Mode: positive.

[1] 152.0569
135.031 / 999 <C5H3N4O+ (NH3 lost)>, 152.058 / 341 <C5H6N5O+ (precursor)>, 110.035 / 324 <C4H4N3O+ (CH2N2 lost)>, 82.066 / 126, 136.032 / 72, 107.034 / 71, 127.086 / 70, 128.047 / 55, 134.046 / 47 <C5H4N5+ (H2O lost)>, 80.025 / 43 <C3H2N3+ (C2H4N2O lost)>, 93.008 / 42 <C4HN2O+ (CH5N3 lost)>, 82.040 / 37, 85.038 / 33, 138.052 / 25
Which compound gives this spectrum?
Composition C5H6N5O+; not identified further. Class: Imidazopyrimidines. Confidence 1.00. RT 56 s.

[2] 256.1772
197.129 / 999 <C10H17N2O2+ (CH5N3 lost)>, 169.134 / 606 <C9H17N2O+ (C2H5N3O lost)>, 98.060 / 377 <C5H8NO+ (C6H14N4O lost)>, 195.113 / 364 <C10H15N2O2+ (CH7N3 lost)>, 256.177 / 177 <C11H22N5O2+ (precursor)>, 152.108 / 157 <C9H14NO+ (C2H8N4O lost)>, 124.112 / 130 <C8H14N+ (C3H8N4O2 lost)>, 127.087 / 111 <C6H11N2O+ (C5H11N3O lost)>, 167.117 / 88 <C9H15N2O+ (C2H7N3O lost)>, 198.132 / 83, 84.081 / 72 <C5H10N+ (C6H12N4O2 lost)>, 125.072 / 68 <C6H9N2O+ (C5H13N3O lost)>, 170.138 / 63, 99.091 / 60 <C5H11N2+ (C6H11N3O2 lost)>, 196.116 / 54, 254.162 / 50, 239.148 / 47, 82.065 / 43 <C5H8N+ (C6H14N4O2 lost)>, 196.149 / 36, 194.128 / 35, 99.064 / 33, 110.072 / 27, 97.078 / 27, 211.155 / 23, 214.152 / 22, 222.124 / 22, 85.041 / 20, 86.096 / 20
What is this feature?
C11H22N5O2+; most likely C11H21N5O2 as [M+H]+. No structure assigned. Confidence 0.97. RT 64 s.
Candidates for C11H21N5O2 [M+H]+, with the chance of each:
- CC(C)C1NC(=O)C(CCCNC(=N)N)NC1=O (in silico) 17%
- none of these 83%

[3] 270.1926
211.145 / 999 <C11H19N2O2+ (CH5N3 lost)>, 183.149 / 610, 98.061 / 356 <C5H8NO+ (C7H16N4O lost)>, 270.191 / 204 <C12H24N5O2+ (precursor)>, 212.148 / 183, 166.123 / 164 <C10H16NO+ (C2H8N4O lost)>, 86.096 / 150 <C5H12N+ (C7H12N4O2 lost)>, 84.081 / 101 <C5H10N+ (C7H14N4O2 lost)>, 110.071 / 86 <C5H8N3+ (C7H16N2O2 lost)>, 253.165 / 74, 115.055 / 70, 120.078 / 68 <C3H10N3O2+ (C9H14N2 lost)>, 165.090 / 64, 171.108 / 64, 138.128 / 64 <C9H16N+ (C3H8N4O2 lost)>, 170.915 / 61, 113.108 / 56 <C6H13N2+ (C6H11N3O2 lost)>, 227.143 / 56, 183.083 / 52, 172.086 / 50, 137.073 / 48, 158.998 / 46, 95.059 / 45, 135.029 / 43, 207.054 / 43, 212.112 / 42, 156.103 / 39, 199.031 / 39, 211.110 / 39, 225.173 / 39, 242.103 / 39, 140.077 / 39, 150.921 / 39, 115.086 / 38, 141.096 / 38, 236.121 / 38
What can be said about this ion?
C12H24N5O2+; most likely C12H23N5O2 as [M+H]+. No structure assigned. Class: Carboxylic acids and derivatives. Confidence 0.93. RT 104 s.
Candidates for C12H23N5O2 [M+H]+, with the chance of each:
- cyclo(L-Leu-Arg), CC(C)CC1NC(=O)C(CCCNC(=N)N)NC1=O 49%
- CCC(C)C1NC(=O)C(CCCNC(=N)N)NC1=O (in silico) 8%
- none of these 43%

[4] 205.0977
146.060 / 999 <C9H8NO+ (C2H5NO lost)>, 118.065 / 777 <C8H8N+ (C3H5NO2 lost)>, 144.080 / 314 <C10H10N+ (CH3NO2 lost)>, 143.072 / 272, 132.081 / 198 <C9H10N+ (C2H3NO2 lost)>, 170.061 / 168 <C11H8NO+ (H2O + NH3 lost)>, 142.066 / 159 <C10H8N+ (CH5NO2 lost)>, 188.071 / 155 <C11H10NO2+ (NH3 lost)>, 115.054 / 128 <C9H7+ (C2H6N2O2 lost)>, 159.091 / 112 <C10H11N2+ tryptophan immonium>, 130.065 / 86 <C9H8N+ indolylmethyl (quinolinium)>, 119.069 / 79, 147.063 / 72, 117.059 / 61, 91.053 / 35, 144.044 / 25, 145.086 / 23, 160.075 / 23, 171.067 / 23, 155.060 / 22
Identity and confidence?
Neutral formula C11H12N2O2 ([M+H]+); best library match Tryptophan, SMILES C(N)(Cc1c[nH]c2ccccc12)C(=O)O. (Indoles and derivatives). RT 121 s.

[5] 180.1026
91.055 / 999 <C7H7+ (C3H7NO2 lost)>, 97.969 / 209, 117.072 / 117, 154.945 / 101, 113.962 / 65, 122.019 / 63, 126.016 / 49, 115.054 / 48 <C9H7+ (CH7NO2 lost)>, 148.981 / 48, 130.966 / 46, 162.068 / 45, 158.973 / 43, 84.083 / 42, 112.958 / 42, 157.074 / 41, 92.055 / 40, 175.058 / 39, 135.101 / 36, 84.958 / 34, 149.017 / 34, 161.004 / 34, 138.091 / 32, 97.063 / 32, 99.004 / 31, 161.073 / 31, 98.954 / 30, 119.054 / 27, 104.909 / 26, 115.981 / 26, 118.076 / 26
Which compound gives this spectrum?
Composition C10H14NO2+; not identified further. Confidence 0.95. RT 125 s.

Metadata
Species: Peptostreptococcus anaerobius
MS platform: maXis
Extract: methanol
Method: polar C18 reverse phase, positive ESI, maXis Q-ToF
Strain: Peptostreptococcus sp. CC14N
Material: bacterial culture
Medium: fecal culture medium with bile salts
Time: 72 h anaerobic incubation
Project: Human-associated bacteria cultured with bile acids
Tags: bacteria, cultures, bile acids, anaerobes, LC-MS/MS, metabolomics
